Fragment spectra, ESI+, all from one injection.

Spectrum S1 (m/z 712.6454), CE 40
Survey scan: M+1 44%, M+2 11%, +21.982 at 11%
74.097 100, 57.071 11 <C4H9+>, 88.112 4
Best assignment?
Tentative composition C43H86NO6+. (p = 0.71). Eluted at 14.3 min.

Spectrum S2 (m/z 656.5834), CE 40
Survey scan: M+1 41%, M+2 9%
383.314 100 <C23H43O4+>, 551.502 30 <C35H67O4+>, 57.071 22 <C4H9+>, 71.086 14 <C5H11+>,
95.086 14 <C7H11+>, 71.050 11 <C4H7O+>, 81.070 10 <C6H9+>, 67.055 9 <C5H7+>,
85.102 8 <C6H13+>, 109.101 7 <C8H13+>, 83.086 6 <C6H11+>, 69.071 5 <C5H9+>,
355.283 4 <C21H39O4+>, 55.055 4 <C4H7+>, 97.102 4, 239.237 4
What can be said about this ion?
C39H78NO6+; most likely C39H74O6 as [M+NH4]+. No structure assigned. Class: Glycerolipids. (p = 1.00). Eluted at 14.3 min.

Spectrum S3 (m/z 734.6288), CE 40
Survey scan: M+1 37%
435.345 100, 437.361 80, 81.070 60 <C6H9+>, 67.055 58 <C5H7+>,
601.518 57 <C39H69O4+>, 95.086 45 <C7H11+>, 71.086 36 <C5H11+>, 69.071 24 <C5H9+>,
93.070 20 <C7H9+>, 79.055 17 <C6H7+>, 55.055 16 <C4H7+>, 99.081 16 <C6H11O+>,
83.086 15 <C6H11+>, 109.101 15 <C8H13+>, 184.073 11, 121.101 11 <C9H13+>,
107.086 10 <C8H11+>, 91.055 9 <C7H7+>
Annotation?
Lipid: TG 42:3 (C45H80O6, [M+NH4]+). Eluted at 14.3 min.

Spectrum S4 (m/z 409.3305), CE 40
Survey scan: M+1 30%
409.330 100 <precursor>, 71.050 31 <C4H7O+>, 69.071 28 <C5H9+>, 55.055 26 <C4H7+>,
95.086 24 <C7H11+>, 81.070 21 <C6H9+>, 67.055 19 <C5H7+>, 83.086 14 <C6H11+>,
121.101 13 <C9H13+>, 97.102 13 <C7H13+>, 107.086 13 <C8H11+>, 265.253 10 <C18H33O+>,
109.101 9 <C8H13+>, 88.112 8, 135.116 8 <C10H15+>, 93.070 8 <C7H9+>,
57.071 7 <C4H9+>, 62.016 6
Best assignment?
Ion formula C25H45O4+; adduct and structure open. (p = 0.98). Eluted at 14.3 min.

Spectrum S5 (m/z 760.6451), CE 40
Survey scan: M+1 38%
184.073 100 <C9H12O4+•>, 463.376 73, 67.055 51 <C5H7+>, 81.070 47 <C6H9+>,
57.071 38 <C4H9+>, 95.086 37 <C7H11+>, 86.097 25 <C5H12N+>, 599.502 23 <C39H67O4+>,
125.000 19, 341.304 18, 69.071 17 <C5H9+>, 93.070 15 <C7H9+>,
109.101 14 <C8H13+>, 79.055 13 <C6H7+>, 55.055 10 <C4H7+>, 71.086 10 <C5H11+>,
91.055 9 <C7H7+>, 489.390 8
What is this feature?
Level 4: C47H86NO6+. Eluted at 14.4 min.

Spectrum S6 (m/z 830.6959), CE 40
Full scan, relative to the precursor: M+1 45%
184.073 100 <C5H15NO4P+>, 86.097 26 <C5H12N+>, 125.000 20 <C2H6O4P+>, 60.082 5 <C3H10N+>,
98.985 4
Which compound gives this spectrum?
Lipid: PC O-40:1 (C48H96NO7P, [M+H]+). Eluted at 14.5 min.

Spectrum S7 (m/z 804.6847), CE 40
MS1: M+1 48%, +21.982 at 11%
184.073 100 <C5H15NO4P+>, 86.097 26 <C5H12N+>, 125.000 18 <C2H6O4P+>, 60.082 6 <C3H10N+>,
88.113 5 <C5H14N+>, 98.984 4 <H4O4P+>
Identity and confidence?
[M+H]+ of PC O-38:0, C46H94NO7P (rule-based lipid annotation). Eluted at 14.5 min.

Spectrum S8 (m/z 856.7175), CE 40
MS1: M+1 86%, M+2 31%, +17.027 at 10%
184.073 100 <C5H15NO4P+>, 86.097 31 <C5H12N+>, 88.113 27 <C5H14N+>, 125.000 18 <C2H6O4P+>,
60.082 15 <C3H10N+>, 81.071 5 <C6H9+>, 102.128 5 <C6H16N+>, 71.074 4,
509.155 4, 577.850 4, 809.796 3, 104.107 3,
578.239 3, 159.081 3
What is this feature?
Lipid: PC O-42:2 (C50H98NO7P, [M+H]+). Eluted at 14.5 min.

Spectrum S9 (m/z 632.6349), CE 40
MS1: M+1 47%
264.268 100 <C18H34N+>, 82.066 17 <C5H8N+>, 282.278 10 <C18H36NO+>, 632.635 8 <precursor>,
252.268 8 <C17H34N+>, 67.055 4 <C5H7+>, 79.055 4, 56.050 3
Annotation?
Ion formula C42H82NO2+; adduct and structure open. Class: Sphingolipids. (p = 1.00). Eluted at 14.6 min.

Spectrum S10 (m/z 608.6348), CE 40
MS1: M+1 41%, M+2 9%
268.299 100 <C18H38N+>, 590.622 24 <C40H80NO+ (H2O lost)>, 340.357 22 <C22H46NO+>, 608.636 13 <precursor>,
286.310 12 <C18H40NO+>, 55.055 11 <C4H7+>, 69.071 10 <C5H9+>, 57.071 10 <C4H9+>,
88.112 7 <C5H14N+>, 97.101 5 <C7H13+>, 83.086 5 <C6H11+>, 296.329 4,
71.086 4, 102.128 4
Which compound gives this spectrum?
C40H82NO2+; most likely C40H81NO2 as [M+H]+. No structure assigned. (p = 0.85). Eluted at 14.6 min.
Structure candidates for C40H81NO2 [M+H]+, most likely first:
N-[(2S,3R)-3-hydroxyoctadecan-2-yl]docosanamide, CCCCCCCCCCCCCCCCCCCCCC(=O)NC(C)C(O)CCCCCCCCCCCCCCC: 30%
something else: 70%

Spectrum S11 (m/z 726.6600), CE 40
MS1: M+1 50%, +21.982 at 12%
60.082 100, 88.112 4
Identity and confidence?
Ion formula C44H88NO6+; adduct and structure open. (p = 0.95). Eluted at 14.7 min.

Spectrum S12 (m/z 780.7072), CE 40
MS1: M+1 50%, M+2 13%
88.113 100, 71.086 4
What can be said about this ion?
Ion formula C48H94NO6+; adduct and structure open. Class: Glycerolipids. (p = 0.95). Eluted at 14.7 min.

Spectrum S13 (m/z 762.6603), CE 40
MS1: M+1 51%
465.392 100, 67.055 83 <C5H7+>, 81.070 75 <C6H9+>, 95.086 68 <C7H11+>,
463.376 61, 491.409 58 <C31H55O4+>, 57.071 51 <C4H9+>, 573.486 41 <C37H65O4+>,
601.518 38 <C39H69O4+>, 69.071 37 <C5H9+>, 109.101 27 <C8H13+>, 55.055 26 <C4H7+>,
184.073 26, 93.070 25 <C7H9+>, 79.055 25 <C6H7+>, 83.086 18 <C6H11+>,
121.101 15 <C9H13+>, 71.086 13 <C5H11+>
Which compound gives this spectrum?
[M+NH4]+ of TG 44:3, C47H84O6 (rule-based lipid annotation). Sum composition; the individual chains are not resolved. Eluted at 14.7 min.

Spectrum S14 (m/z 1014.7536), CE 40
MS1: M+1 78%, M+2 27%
91.055 100 <C7H7+>, 669.487 54 <C45H65O4+>, 79.055 53 <C6H7+>, 105.070 40 <C8H9+>,
131.085 40 <C10H11+>, 117.070 36 <C9H9+>, 93.070 36 <C7H9+>, 695.502 33 <C47H67O4+>,
119.086 28 <C9H11+>, 81.070 26 <C6H9+>, 129.070 22 <C10H9+>, 145.101 21 <C11H13+>,
95.086 19 <C7H11+>, 385.273 18 <C25H37O3+>, 159.117 16 <C12H15+>, 107.086 15 <C8H11+>,
133.101 15 <C10H13+>, 143.086 13 <C11H11+>
Best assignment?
Ion formula C67H100NO6+; adduct and structure open. Class: Glycerolipids. (p = 0.92). Eluted at 14.7 min.

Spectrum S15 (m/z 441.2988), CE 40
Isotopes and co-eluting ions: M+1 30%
197.080 100 <C10H13O4+>, 441.298 23 <precursor>, 81.070 20 <C6H9+>, 95.086 18 <C7H11+>,
109.101 13 <C8H13+>, 154.062 9, 93.070 9 <C7H9+>, 121.101 9 <C9H13+>,
107.086 8 <C8H11+>, 67.055 8 <C5H7+>, 151.075 8 <C9H11O2+>, 169.086 8 <C9H13O3+>,
123.117 7 <C9H15+>, 181.086 7 <C10H13O3+>, 423.289 7 <C28H39O3+ (H2O lost)>, 135.117 6 <C10H15+>,
149.132 6 <C11H17+>, 105.070 6 <C8H9+>
Best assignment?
Tentative composition C28H41O4+. (p = 0.89). Eluted at 14.8 min.

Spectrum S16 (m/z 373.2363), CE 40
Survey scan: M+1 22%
197.080 100 <C10H13O4+>, 373.237 32 <precursor>, 81.070 29 <C6H9+>, 355.226 18,
341.210 15 <C22H29O3+ (CH4O lost)>, 95.086 15 <C7H11+>, 123.117 13 <C9H15+>, 154.062 13,
109.101 12 <C8H13+>, 167.070 11 <C9H11O3+>, 151.075 10, 169.086 10 <C9H13O3+>,
67.055 10 <C5H7+>, 107.086 9 <C8H11+>, 119.086 9 <C9H11+>, 181.085 9,
237.112 9 <C13H17O4+>, 231.101 8 <C14H15O3+>
Best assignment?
Ion formula C23H33O4+; adduct and structure open. (p = 0.98). Eluted at 14.8 min.
Structure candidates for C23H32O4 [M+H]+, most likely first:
Metachromin T, COc1cc(OC)c2c(c1O)C=CC(C)(CCC1(C)CCC=C(C)C1C)O2: 5%
CC=C(CC1=C(C)C(=O)C(OC)=C(OC)C1=O)CC(C)(C)CC=C1CC1C: 4%
COC1=CC(=O)C(OC)=C(CC2(C)C(C)CCC3(C)C(C)=CCCC32)C1=O: 3%
something else: 88%

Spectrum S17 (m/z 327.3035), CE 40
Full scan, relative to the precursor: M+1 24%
327.304 100 <precursor>, 95.086 82 <C7H11+>, 81.070 58 <C6H9+>, 109.101 47 <C8H13+>,
107.086 33 <C8H11+>, 69.071 30 <C5H9+>, 121.101 30 <C9H13+>, 93.070 29 <C7H9+>,
123.117 26 <C9H15+>, 149.133 24 <C11H17+>, 135.117 23 <C10H15+>, 177.164 20 <C13H21+>,
67.055 20 <C5H7+>, 98.985 20, 161.132 18, 203.179 18 <C15H23+>,
119.086 17 <C9H11+>, 55.055 17 <C4H7+>
Identity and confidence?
Ion formula C24H39+; adduct and structure open. (p = 0.92). Eluted at 14.8 min.

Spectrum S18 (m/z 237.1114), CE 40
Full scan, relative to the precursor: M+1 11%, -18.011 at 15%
237.111 100 <precursor>, 205.086 52 <C12H13O3+ (CH4O lost)>, 177.091 12 <C11H13O2+ (C2H4O2 lost)>, 190.062 11 <C11H10O3+•>,
173.060 10 <C11H9O2+ (C2H8O2 lost)>, 121.065 8 <C8H9O+>, 145.065 8 <C10H9O+ (C3H8O3 lost)>, 117.070 7 <C9H9+>,
162.067 5, 204.077 5, 149.096 5 <C10H13O+ (C3H4O3 lost)>, 159.080 5 <C11H11O+ (C2H6O3 lost)>,
207.065 5 <C11H11O4+ (C2H6 lost)>, 195.101 5 <C11H15O3+ (C2H2O lost)>, 91.055 5 <C7H7+>, 161.059 4 <C10H9O2+ (C3H8O2 lost)>,
222.088 4, 180.078 3
Which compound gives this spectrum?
Ion formula C13H17O4+; adduct and structure open. Class: Benzopyrans. (p = 1.00). Eluted at 14.8 min.

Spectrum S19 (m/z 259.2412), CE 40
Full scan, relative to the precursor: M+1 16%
259.241 100 <precursor>, 95.086 36 <C7H11+>, 81.070 35 <C6H9+>, 177.163 28,
149.132 27 <C11H17+>, 109.101 27 <C8H13+>, 107.086 23 <C8H11+>, 135.117 22 <C10H15+>,
121.101 21 <C9H13+>, 69.071 17 <C5H9+>, 93.070 17 <C7H9+>, 67.055 16 <C5H7+>,
203.179 15 <C15H23+ (C4H8 lost)>, 123.117 15 <C9H15+>, 163.148 15 <C12H19+ (C7H12 lost)>, 119.086 14 <C9H11+>,
133.101 14 <C10H13+>, 189.163 12 <C14H21+ (C5H10 lost)>
Which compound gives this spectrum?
Ion formula C19H31+; adduct and structure open. (p = 1.00). Eluted at 14.8 min.

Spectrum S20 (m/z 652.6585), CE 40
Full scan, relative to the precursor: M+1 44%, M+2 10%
634.648 100 <C42H84NO2+ (H2O lost)>, 88.113 61, 284.294 41 <C18H38NO+>, 368.387 28,
266.283 27, 60.045 25, 67.055 24, 95.086 22 <C7H11+>,
81.070 21, 70.066 14, 55.055 13, 57.071 12,
69.071 11, 302.305 10 <C18H40NO2+>, 83.086 10, 616.643 7 <C42H82NO+ (2 H2O lost)>,
109.101 7 <C8H13+>, 97.101 6 <C7H13+>
What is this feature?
C42H85NO3, [M+H]+: Cer 42:0;O2 or an isomer (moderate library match). Compound class: ceramide. Eluted at 14.8 min.

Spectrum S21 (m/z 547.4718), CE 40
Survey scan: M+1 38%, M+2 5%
547.471 100 <precursor>, 81.070 55 <C6H9+>, 95.086 45 <C7H11+>, 67.055 44 <C5H7+>,
57.071 24 <C4H9+>, 109.102 18 <C8H13+>, 69.071 15 <C5H9+>, 71.086 14 <C5H11+>,
79.055 11 <C6H7+>, 93.070 11 <C7H9+>, 55.055 9 <C4H7+>, 91.055 9 <C7H7+>,
123.117 9 <C9H15+>, 211.206 7 <C14H27O+>, 85.102 7 <C6H13+>, 97.101 7 <C7H13+>,
88.112 6, 263.237 6 <C18H31O+>
Identity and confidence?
C35H63O4+; most likely C35H64O5 as [M+H-H2O]+. No structure assigned. Class: Glycerolipids. (p = 0.90). Eluted at 15.0 min.

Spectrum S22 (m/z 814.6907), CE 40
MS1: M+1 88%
184.073 100 <C9H12O4+•>, 81.070 79 <C6H9+>, 67.055 77 <C5H7+>, 95.086 64 <C7H11+>,
517.424 51 <C33H57O4+>, 91.055 44 <C7H7+>, 79.055 39 <C6H7+>, 599.503 38 <C39H67O4+>,
521.454 36, 93.070 35 <C7H9+>, 69.071 31 <C5H9+>, 86.097 27 <C5H12N+>,
109.101 25 <C8H13+>, 125.000 23, 83.086 23 <C6H11+>, 105.070 21 <C8H9+>,
601.519 20 <C39H69O4+>, 57.071 20 <C4H9+>
Annotation?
Level 4: C51H92NO6+. Eluted at 15.0 min.

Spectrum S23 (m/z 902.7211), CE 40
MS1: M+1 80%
647.503 100 <C43H67O4+>, 81.070 85 <C6H9+>, 67.055 64 <C5H7+>, 95.086 40 <C7H11+>,
79.055 37 <C6H7+>, 91.055 36 <C7H7+>, 93.070 23 <C7H9+>, 221.190 22 <C15H25O+>,
109.102 20 <C8H13+>, 184.073 19, 557.456 19 <C36H61O4+>, 105.070 19 <C8H9+>,
119.086 16 <C9H11+>, 69.071 13 <C5H9+>, 107.086 12 <C8H11+>, 117.070 11 <C9H9+>,
121.101 11 <C9H13+>, 83.086 10 <C6H11+>
Annotation?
triacylglycerol; TG 55:10; C58H92O6; [M+NH4]+. Sum composition; the individual chains are not resolved. Eluted at 15.0 min.

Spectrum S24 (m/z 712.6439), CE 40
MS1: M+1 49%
439.376 100, 57.071 58 <C4H9+>, 551.502 34 <C35H67O4+>, 467.408 28,
95.086 27 <C7H11+>, 71.086 25 <C5H11+>, 81.070 21 <C6H9+>, 523.470 20,
67.055 19 <C5H7+>, 85.102 13 <C6H13+>, 109.101 12 <C8H13+>, 495.438 9,
83.086 9 <C6H11+>, 69.071 9 <C5H9+>, 55.055 6 <C4H7+>, 127.112 4 <C8H15O+>,
97.102 4, 123.117 3
Identity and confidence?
[M+NH4]+ of TG 40:0, C43H82O6 (rule-based lipid annotation). Eluted at 15.1 min.

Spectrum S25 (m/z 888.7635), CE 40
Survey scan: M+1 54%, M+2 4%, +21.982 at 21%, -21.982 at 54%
81.070 100 <C6H9+>, 577.519 97 <C37H69O4+>, 615.497 87 <C39H67O5+>, 95.086 78 <C7H11+>,
67.055 66 <C5H7+>, 589.486 43 <C37H65O5+>, 84.081 43, 109.101 36 <C8H13+>,
93.070 36 <C7H9+>, 79.055 34 <C6H7+>, 69.071 31 <C5H9+>, 88.113 27,
91.055 27 <C7H7+>, 105.070 27 <C8H9+>, 277.216 26 <C18H29O2+>, 102.092 25,
121.101 25 <C9H13+>, 575.502 25 <C37H67O4+>
Best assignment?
Ion formula C55H102NO7+; adduct and structure open. (p = 0.93). Eluted at 15.1 min.

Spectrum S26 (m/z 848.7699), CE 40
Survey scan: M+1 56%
102.128 100, 85.102 21 <C6H13+>, 74.097 7, 184.073 5
Identity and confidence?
Ion formula C53H102NO6+; adduct and structure open. Class: Glycerolipids. (p = 0.95). Eluted at 15.1 min.

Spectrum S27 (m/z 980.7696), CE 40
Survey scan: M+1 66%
91.055 100 <C7H7+>, 635.500 81, 81.070 59 <C6H9+>, 88.113 55,
79.055 55 <C6H7+>, 95.086 54 <C7H11+>, 647.501 46, 105.070 45 <C8H9+>,
131.086 44 <C10H11+>, 93.070 42 <C7H9+>, 117.070 34 <C9H9+>, 102.128 32,
119.085 29 <C9H11+>, 107.086 26 <C8H11+>, 683.502 25 <C46H67O4+>, 109.101 18 <C8H13+>,
133.101 17 <C10H13+>, 129.070 17 <C10H9+>
What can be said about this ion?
Ion formula C64H102NO6+; adduct and structure open. Class: Glycerolipids. (p = 1.00). Eluted at 15.1 min.

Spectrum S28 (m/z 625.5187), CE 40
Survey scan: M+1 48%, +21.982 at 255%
625.518 100 <precursor>, 67.055 81 <C5H7+>, 81.070 78 <C6H9+>, 95.086 52 <C7H11+>,
79.055 51 <C6H7+>, 93.070 50 <C7H9+>, 91.055 36 <C7H7+>, 69.071 21 <C5H9+>,
107.086 21 <C8H11+>, 55.055 20 <C4H7+>, 105.070 18 <C8H9+>, 109.101 17 <C8H13+>,
121.101 17 <C9H13+>, 83.086 11 <C6H11+>, 119.086 11 <C9H11+>, 163.148 10 <C12H19+>,
133.101 8 <C10H13+>, 135.117 8 <C10H15+>
Which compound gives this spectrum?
Ion formula C41H69O4+; adduct and structure open. Class: Glycerolipids. (p = 0.99). Eluted at 15.1 min.

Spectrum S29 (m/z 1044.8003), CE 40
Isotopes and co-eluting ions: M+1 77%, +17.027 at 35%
91.055 100 <C7H7+>, 699.532 68, 697.518 55, 79.055 54,
131.085 44 <C10H11+>, 117.070 42 <C9H9+>, 105.070 42 <C8H9+>, 93.070 38 <C7H9+>,
81.070 35, 119.086 31 <C9H11+>, 95.086 26 <C7H11+>, 145.101 22 <C11H13+>,
129.070 19 <C10H9+>, 107.086 17 <C8H11+>, 159.116 15 <C12H15+>, 133.101 14 <C10H13+>,
143.086 14 <C11H11+>, 115.054 12 <C9H7+>
What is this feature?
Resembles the [M+NH4]+ spectrum of TG 62:15 (m/z 990.7545); the precursor differs by +C4H6. That gives C69H102O6 ([M+NH4]+). Treat the relationship as a lead only. Eluted at 15.2 min.

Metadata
Organism: Mus musculus
Acquired on: Thermo Q Exactive Plus Orbitrap
Treatment: sham surgery (control)
Time: 3 days post-surgery
Genotype: Fgf21 floxed control (wild type)
Material: heart
Method: positive ion mode, reversed phase C18
Sample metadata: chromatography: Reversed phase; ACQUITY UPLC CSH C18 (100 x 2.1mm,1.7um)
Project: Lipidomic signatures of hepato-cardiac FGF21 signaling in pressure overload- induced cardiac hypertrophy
